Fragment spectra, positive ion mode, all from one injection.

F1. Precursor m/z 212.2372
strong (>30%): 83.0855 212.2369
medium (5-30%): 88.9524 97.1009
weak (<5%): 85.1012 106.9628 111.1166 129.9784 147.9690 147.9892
Ion formula C14H30N+; adduct and structure open. Confidence 1.00. It comes off at 281 s.
Assigned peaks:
m/z 212.2369 C14H30N+ (precursor)
m/z 111.1166 C8H15+
m/z 97.1009 C7H13+
m/z 83.0855 C6H11+

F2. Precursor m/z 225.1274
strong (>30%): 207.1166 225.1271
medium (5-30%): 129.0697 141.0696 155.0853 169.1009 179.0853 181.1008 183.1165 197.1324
Ion formula C16H17O+; adduct and structure open. Confidence 0.99. It comes off at 284 s.
Assigned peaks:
m/z 225.1271 C16H17O+ (precursor)
m/z 207.1166 C16H15+
m/z 197.1324 C15H17+
m/z 183.1165 C14H15+
m/z 181.1008 C14H13+
m/z 179.0853 C14H11+
m/z 169.1009 C13H13+
m/z 155.0853 C12H11+
m/z 141.0696 C11H9+
m/z 129.0697 C10H9+

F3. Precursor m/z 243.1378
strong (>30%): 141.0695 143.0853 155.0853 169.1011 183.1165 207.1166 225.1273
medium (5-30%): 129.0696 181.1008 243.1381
Ion formula C16H19O2+; adduct and structure open. Confidence 1.00. It comes off at 284 s.
Assigned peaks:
m/z 243.1381 C16H19O2+ (precursor)
m/z 225.1273 C16H17O+
m/z 207.1166 C16H15+
m/z 183.1165 C14H15+
m/z 181.1008 C14H13+
m/z 169.1011 C13H13+
m/z 155.0853 C12H11+
m/z 143.0853 C11H11+
m/z 141.0695 C11H9+
m/z 129.0696 C10H9+
Candidates, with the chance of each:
6-[2-[(E)-3-hydroxybut-1-enyl]phenyl]hex-5-enoic acid, CC(O)C=Cc1ccccc1C=CCCCC(=O)O as [M+H-H2O]+: 38%
O=C1CCC2(O1)C1CCC2Cc2ccccc2C1 as [M+H]+: 4%
O=C(O)CCC1(O)C2CCC1Cc1ccccc1C2 as [M+H-H2O]+: 3%
not listed: 55%

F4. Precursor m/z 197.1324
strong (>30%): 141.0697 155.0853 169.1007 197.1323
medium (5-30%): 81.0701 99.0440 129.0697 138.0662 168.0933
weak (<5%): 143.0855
Ion formula C15H17+; adduct and structure open. Confidence 1.00. It comes off at 284 s.
Assigned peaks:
m/z 197.1323 C15H17+ (precursor)
m/z 169.1007 C13H13+
m/z 155.0853 C12H11+
m/z 143.0855 C11H11+
m/z 141.0697 C11H9+
m/z 129.0697 C10H9+
m/z 81.0701 C6H9+

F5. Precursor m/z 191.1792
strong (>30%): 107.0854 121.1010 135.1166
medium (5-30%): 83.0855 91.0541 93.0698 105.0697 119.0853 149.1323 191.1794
Ion formula C14H23+; adduct and structure open. May be an in-source fragment. Confidence 1.00. It comes off at 284 s.
Assigned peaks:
m/z 191.1794 C14H23+ (precursor)
m/z 149.1323 C11H17+
m/z 135.1166 C10H15+
m/z 121.1010 C9H13+
m/z 119.0853 C9H11+
m/z 107.0854 C8H11+
m/z 105.0697 C8H9+
m/z 93.0698 C7H9+
m/z 91.0541 C7H7+
m/z 83.0855 C6H11+

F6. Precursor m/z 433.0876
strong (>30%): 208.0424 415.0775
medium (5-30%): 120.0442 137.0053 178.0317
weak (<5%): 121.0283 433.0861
C20H21N2O5S2+; most likely C20H20N2O5S2 as [M+H]+. No structure assigned. Likely class: Phenols. Confidence 0.98. It comes off at 285 s.
Assigned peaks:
m/z 433.0861 C20H21N2O5S2+ (precursor)
m/z 415.0775 C20H19N2O4S2+
m/z 208.0424 C10H10NO2S+
m/z 178.0317 C9H8NOS+
m/z 137.0053 C7H5OS+
m/z 120.0442 C7H6NO+

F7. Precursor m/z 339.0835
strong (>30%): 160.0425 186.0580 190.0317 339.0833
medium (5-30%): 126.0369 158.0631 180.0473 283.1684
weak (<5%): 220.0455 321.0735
Formula C15H18N2O3S2, ion [M+H]+. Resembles Pyochelin Methyl Ester (COC(=O)C1CSC(C2CSC(c3ccccc3O)=N2)N1C) but not peak for peak; possibly an isomer. Class: Organic acids and derivatives / Carboxylic acids and derivatives. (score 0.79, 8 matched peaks). It comes off at 289 s.
Assigned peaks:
m/z 339.0833 C15H19N2O3S2+ (precursor)
m/z 190.0317 C10H8NOS+
m/z 186.0580 C8H12NO2S+
m/z 180.0473 C9H10NOS+
m/z 160.0425 C6H10NO2S+
m/z 158.0631 C7H12NOS+
m/z 126.0369 C6H8NS+

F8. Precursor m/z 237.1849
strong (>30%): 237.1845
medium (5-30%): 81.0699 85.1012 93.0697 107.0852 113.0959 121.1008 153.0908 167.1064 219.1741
Ion formula C15H25O2+; adduct and structure open. Confidence 1.00. It comes off at 289 s.
Assigned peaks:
m/z 237.1845 C15H25O2+ (precursor)
m/z 219.1741 C15H23O+
m/z 167.1064 C10H15O2+
m/z 153.0908 C9H13O2+
m/z 121.1008 C9H13+
m/z 113.0959 C7H13O+
m/z 107.0852 C8H11+
m/z 93.0697 C7H9+
m/z 85.1012 C6H13+
m/z 81.0699 C6H9+

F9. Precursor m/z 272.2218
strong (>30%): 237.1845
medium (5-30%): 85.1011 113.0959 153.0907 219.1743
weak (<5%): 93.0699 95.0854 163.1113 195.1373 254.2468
C15H30NO3+; most likely C15H26O3 as [M+NH4]+. No structure assigned. Confidence 0.98. It comes off at 290 s.
Assigned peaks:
m/z 237.1845 C15H25O2+
m/z 219.1743 C15H23O+
m/z 195.1373 C12H19O2+
m/z 113.0959 C7H13O+
m/z 85.1011 C6H13+

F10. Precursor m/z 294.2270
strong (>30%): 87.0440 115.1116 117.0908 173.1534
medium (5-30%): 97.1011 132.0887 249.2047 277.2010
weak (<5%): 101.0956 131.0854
C14H32NO5+; most likely C14H28O5 as [M+NH4]+. No structure assigned. Confidence 0.98. It comes off at 293 s.
Assigned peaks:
m/z 277.2010 C14H29O5+
m/z 249.2047 C13H29O4+
m/z 173.1534 C10H21O2+
m/z 117.0908 C6H13O2+
m/z 115.1116 C7H15O+
m/z 101.0956 C6H13O+
m/z 97.1011 C7H13+
m/z 87.0440 C4H7O2+
Candidates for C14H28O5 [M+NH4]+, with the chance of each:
2-[2-(2-butoxypropoxy)propoxy]propyl formate, CCCCOC(C)COC(C)COC(C)COC=O: 9%
CCCCOCC(C)OCC(C)OCC(C)OC=O (in silico): 7%
CCCCOCCCOCCCOCCCOC=O (in silico): 3%
2-[2-(2-butan-2-yloxypropoxy)propoxy]propyl formate, CCC(C)OC(C)COC(C)COC(C)COC=O: 3%
not listed: 78%

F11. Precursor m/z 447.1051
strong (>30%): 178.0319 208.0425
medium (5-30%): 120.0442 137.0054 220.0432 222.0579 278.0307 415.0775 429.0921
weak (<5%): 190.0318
C21H23N2O5S2+; most likely C21H22N2O5S2 as [M+H]+. No structure assigned. Confidence 0.99. It comes off at 299 s.
Assigned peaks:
m/z 429.0921 C21H21N2O4S2+
m/z 415.0775 C20H19N2O4S2+
m/z 278.0307 C13H12NO2S2+
m/z 222.0579 C11H12NO2S+
m/z 220.0432 C11H10NO2S+
m/z 208.0425 C10H10NO2S+
m/z 178.0319 C9H8NOS+
m/z 137.0054 C7H5OS+
m/z 120.0442 C7H6NO+

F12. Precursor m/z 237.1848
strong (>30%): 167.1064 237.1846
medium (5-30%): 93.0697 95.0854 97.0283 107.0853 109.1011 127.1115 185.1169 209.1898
Ion formula C15H25O2+; adduct and structure open. Confidence 1.00. It comes off at 310 s.
Assigned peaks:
m/z 237.1846 C15H25O2+ (precursor)
m/z 209.1898 C14H25O+
m/z 167.1064 C10H15O2+
m/z 127.1115 C8H15O+
m/z 109.1011 C8H13+
m/z 107.0853 C8H11+
m/z 97.0283 C5H5O2+
m/z 95.0854 C7H11+
m/z 93.0697 C7H9+

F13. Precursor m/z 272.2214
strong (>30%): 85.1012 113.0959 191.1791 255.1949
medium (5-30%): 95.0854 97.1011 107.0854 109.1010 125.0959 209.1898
Ion formula C15H30NO3+; adduct and structure open. Confidence 1.00. It comes off at 312 s.
Assigned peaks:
m/z 255.1949 C15H27O3+
m/z 209.1898 C14H25O+
m/z 191.1791 C14H23+
m/z 125.0959 C8H13O+
m/z 113.0959 C7H13O+
m/z 109.1010 C8H13+
m/z 107.0854 C8H11+
m/z 97.1011 C7H13+
m/z 95.0854 C7H11+
m/z 85.1012 C6H13+

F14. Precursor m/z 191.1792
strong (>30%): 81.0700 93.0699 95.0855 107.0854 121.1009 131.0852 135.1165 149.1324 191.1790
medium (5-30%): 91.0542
Ion formula C14H23+; adduct and structure open. Confidence 1.00. It comes off at 312 s.
Assigned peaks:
m/z 191.1790 C14H23+ (precursor)
m/z 149.1324 C11H17+
m/z 135.1165 C10H15+
m/z 121.1009 C9H13+
m/z 107.0854 C8H11+
m/z 95.0855 C7H11+
m/z 93.0699 C7H9+
m/z 91.0542 C7H7+
m/z 81.0700 C6H9+

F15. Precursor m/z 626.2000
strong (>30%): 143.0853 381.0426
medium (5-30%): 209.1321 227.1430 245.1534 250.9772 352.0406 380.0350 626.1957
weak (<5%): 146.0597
Unknown. It comes off at 315 s.

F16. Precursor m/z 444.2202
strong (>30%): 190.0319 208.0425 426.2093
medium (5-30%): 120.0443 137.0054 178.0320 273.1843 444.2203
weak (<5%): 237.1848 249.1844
C25H34NO4S+; most likely C25H33NO4S as [M+H]+. No structure assigned. Confidence 0.97. It comes off at 326 s.
Assigned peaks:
m/z 444.2203 C25H34NO4S+ (precursor)
m/z 426.2093 C25H32NO3S+
m/z 273.1843 C18H25O2+
m/z 249.1844 C16H25O2+
m/z 208.0425 C10H10NO2S+
m/z 190.0319 C10H8NOS+
m/z 178.0320 C9H8NOS+
m/z 137.0054 C7H5OS+
m/z 120.0443 C7H6NO+

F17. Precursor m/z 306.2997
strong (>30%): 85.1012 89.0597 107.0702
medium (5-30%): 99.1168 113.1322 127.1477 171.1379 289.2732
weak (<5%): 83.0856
C17H40NO3+; most likely C17H36O3 as [M+NH4]+. No structure assigned. Confidence 0.94. It comes off at 328 s.
Assigned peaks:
m/z 289.2732 C17H37O3+
m/z 127.1477 C9H19+
m/z 113.1322 C8H17+
m/z 107.0702 C4H11O3+
m/z 99.1168 C7H15+
m/z 85.1012 C6H13+
Candidates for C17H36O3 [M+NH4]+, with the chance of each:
2-(2-tridecoxyethoxy)ethanol, CCCCCCCCCCCCCOCCOCCO: 16%
2-[2-(11-methyldodecoxy)ethoxy]ethanol, CC(C)CCCCCCCCCCOCCOCCO: 8%
CCC(C)CCCCCCCCCOCCOCCO (in silico): 3%
not listed: 73%

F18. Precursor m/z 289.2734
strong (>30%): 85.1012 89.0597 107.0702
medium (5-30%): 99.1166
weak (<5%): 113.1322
Ion formula C17H37O3+; adduct and structure open. Confidence 1.00. It comes off at 329 s.
Assigned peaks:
m/z 107.0702 C4H11O3+
m/z 99.1166 C7H15+
m/z 85.1012 C6H13+

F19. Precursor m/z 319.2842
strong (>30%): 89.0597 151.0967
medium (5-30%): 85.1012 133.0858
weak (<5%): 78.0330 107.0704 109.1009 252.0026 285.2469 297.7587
C18H38O4, [M+H]+: Triethylene Glycol Monododecyl Ether or an isomer (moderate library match). C(CCCCCCC)CCCCOCCOCCOCCO Chain isomers are possible. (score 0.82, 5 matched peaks). It comes off at 330 s.
Assigned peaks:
m/z 151.0967 C6H15O4+
m/z 107.0704 C4H11O3+
m/z 85.1012 C6H13+

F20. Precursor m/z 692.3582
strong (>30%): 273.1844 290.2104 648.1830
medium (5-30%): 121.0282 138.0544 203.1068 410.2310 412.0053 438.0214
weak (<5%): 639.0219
Not annotated. It comes off at 338 s.

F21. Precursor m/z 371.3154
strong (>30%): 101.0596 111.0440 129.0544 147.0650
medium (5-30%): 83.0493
[M+H]+ of C22H42O4. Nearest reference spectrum Di(2-ethylhexyl) adipate, CCCCC(CC)COC(=O)CCCCC(=O)OCC(CC)CCCC; the fit is partial, so an isomer is as likely. Belongs to Lipids and lipid-like molecules / Fatty Acyls. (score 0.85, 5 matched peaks). It comes off at 357 s.
Assigned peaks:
m/z 147.0650 C6H11O4+
m/z 129.0544 C6H9O3+
m/z 111.0440 C6H7O2+
m/z 101.0596 C5H9O2+
m/z 83.0493 C5H7O+

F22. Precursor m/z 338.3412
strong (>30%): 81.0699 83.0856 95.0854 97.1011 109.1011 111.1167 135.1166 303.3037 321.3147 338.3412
Ion formula C22H44NO+; adduct and structure open. Likely class: Fatty Acyls. May be an in-source fragment. Confidence 1.00. It comes off at 370 s.
Assigned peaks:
m/z 338.3412 C22H44NO+ (precursor)
m/z 321.3147 C22H41O+
m/z 303.3037 C22H39+
m/z 135.1166 C10H15+
m/z 111.1167 C8H15+
m/z 109.1011 C8H13+
m/z 97.1011 C7H13+
m/z 95.0854 C7H11+
m/z 83.0856 C6H11+
m/z 81.0699 C6H9+

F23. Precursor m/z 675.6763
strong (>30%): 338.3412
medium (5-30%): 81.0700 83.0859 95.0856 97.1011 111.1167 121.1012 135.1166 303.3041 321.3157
Ion formula C44H87N2O2+; adduct and structure open. Likely class: Fatty Acyls. Confidence 0.99. It comes off at 371 s.
Assigned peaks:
m/z 338.3412 C22H44NO+
m/z 321.3157 C22H41O+
m/z 303.3041 C22H39+
m/z 135.1166 C10H15+
m/z 121.1012 C9H13+
m/z 111.1167 C8H15+
m/z 97.1011 C7H13+
m/z 95.0856 C7H11+
m/z 83.0859 C6H11+
m/z 81.0700 C6H9+

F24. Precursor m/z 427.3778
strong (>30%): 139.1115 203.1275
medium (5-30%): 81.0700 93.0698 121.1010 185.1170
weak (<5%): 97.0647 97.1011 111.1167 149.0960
C26H51O4+; most likely C26H50O4 as [M+H]+. No structure assigned. Likely class: Fatty Acyls. Confidence 0.99. It comes off at 383 s.
Assigned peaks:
m/z 203.1275 C10H19O4+
m/z 185.1170 C10H17O3+
m/z 149.0960 C10H13O+
m/z 139.1115 C9H15O+
m/z 121.1010 C9H13+
m/z 111.1167 C8H15+
m/z 97.1011 C7H13+
m/z 97.0647 C6H9O+
m/z 93.0698 C7H9+
m/z 81.0700 C6H9+
Candidates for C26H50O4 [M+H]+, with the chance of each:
bis (2ethylhexyl) sebacate, CCCCC(CC)COC(=O)CCCCCCCCC(=O)OCC(CC)CCCC: 23%
Dioctyl sebacate, CCCCCCCCOC(=O)CCCCCCCCC(=O)OCCCCCCCC: 9%
10-O-(2-ethylhexyl) 1-O-octyl decanedioate, CCCCCCCCOC(=O)CCCCCCCCC(=O)OCC(CC)CCCC: 5%
bis(6-methylheptyl) decanedioate, CC(C)CCCCCOC(=O)CCCCCCCCC(=O)OCCCCCC(C)C: 4%
not listed: 59%

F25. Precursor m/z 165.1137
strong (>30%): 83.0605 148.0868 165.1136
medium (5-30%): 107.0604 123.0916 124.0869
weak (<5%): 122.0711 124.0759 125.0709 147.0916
Ion formula C8H13N4+; adduct and structure open. Confidence 1.00. It comes off at 460 s.
Assigned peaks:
m/z 165.1136 C8H13N4+ (precursor)
m/z 148.0868 C8H10N3+
m/z 124.0869 C6H10N3+
m/z 123.0916 C7H11N2+
m/z 122.0711 C6H8N3+
m/z 107.0604 C6H7N2+
m/z 83.0605 C4H7N2+

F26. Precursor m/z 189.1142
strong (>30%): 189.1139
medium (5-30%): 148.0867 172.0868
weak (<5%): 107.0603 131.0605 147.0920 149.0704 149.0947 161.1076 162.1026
Ion formula C10H13N4+; adduct and structure open. May be an in-source fragment. Confidence 1.00. It comes off at 461 s.
Assigned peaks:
m/z 189.1139 C10H13N4+ (precursor)
m/z 172.0868 C10H10N3+
m/z 162.1026 C9H12N3+
m/z 149.0947 C8H11N3+•
m/z 148.0867 C8H10N3+
m/z 147.0920 C9H11N2+
m/z 131.0605 C8H7N2+
m/z 107.0603 C6H7N2+

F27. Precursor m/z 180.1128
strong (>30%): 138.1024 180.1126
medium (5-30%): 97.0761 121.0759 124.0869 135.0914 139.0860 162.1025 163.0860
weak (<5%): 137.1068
C9H14N3O+; most likely C9H13N3O as [M+H]+. No structure assigned. Confidence 0.81. It comes off at 461 s.
Assigned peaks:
m/z 180.1126 C9H14N3O+ (precursor)
m/z 163.0860 C9H11N2O+
m/z 162.1025 C9H12N3+
m/z 139.0860 C7H11N2O+
m/z 138.1024 C7H12N3+
m/z 137.1068 C8H13N2+
m/z 135.0914 C8H11N2+
m/z 124.0869 C6H10N3+
m/z 121.0759 C7H9N2+
m/z 97.0761 C5H9N2+

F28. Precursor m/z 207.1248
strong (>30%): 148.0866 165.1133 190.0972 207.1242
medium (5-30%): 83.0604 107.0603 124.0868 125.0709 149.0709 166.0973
Ion formula C10H15N4O+; adduct and structure open. Confidence 1.00. It comes off at 461 s.
Assigned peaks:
m/z 207.1242 C10H15N4O+ (precursor)
m/z 190.0972 C10H12N3O+
m/z 166.0973 C8H12N3O+
m/z 165.1133 C8H13N4+
m/z 149.0709 C8H9N2O+
m/z 148.0866 C8H10N3+
m/z 125.0709 C6H9N2O+
m/z 124.0868 C6H10N3+
m/z 107.0603 C6H7N2+
m/z 83.0604 C4H7N2+

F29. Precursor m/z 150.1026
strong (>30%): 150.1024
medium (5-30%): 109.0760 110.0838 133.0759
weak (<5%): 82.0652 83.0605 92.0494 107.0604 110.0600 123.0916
Ion formula C8H12N3+; adduct and structure open. Confidence 1.00. It comes off at 462 s.
Assigned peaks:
m/z 150.1024 C8H12N3+ (precursor)
m/z 133.0759 C8H9N2+
m/z 123.0916 C7H11N2+
m/z 109.0760 C6H9N2+
m/z 107.0604 C6H7N2+
m/z 92.0494 C6H6N+
m/z 82.0652 C5H8N+

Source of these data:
Sample origin: Pseudomonas
Instrument: Q Exactive
Fraction: 17
Study: Fractions Pseudomonas
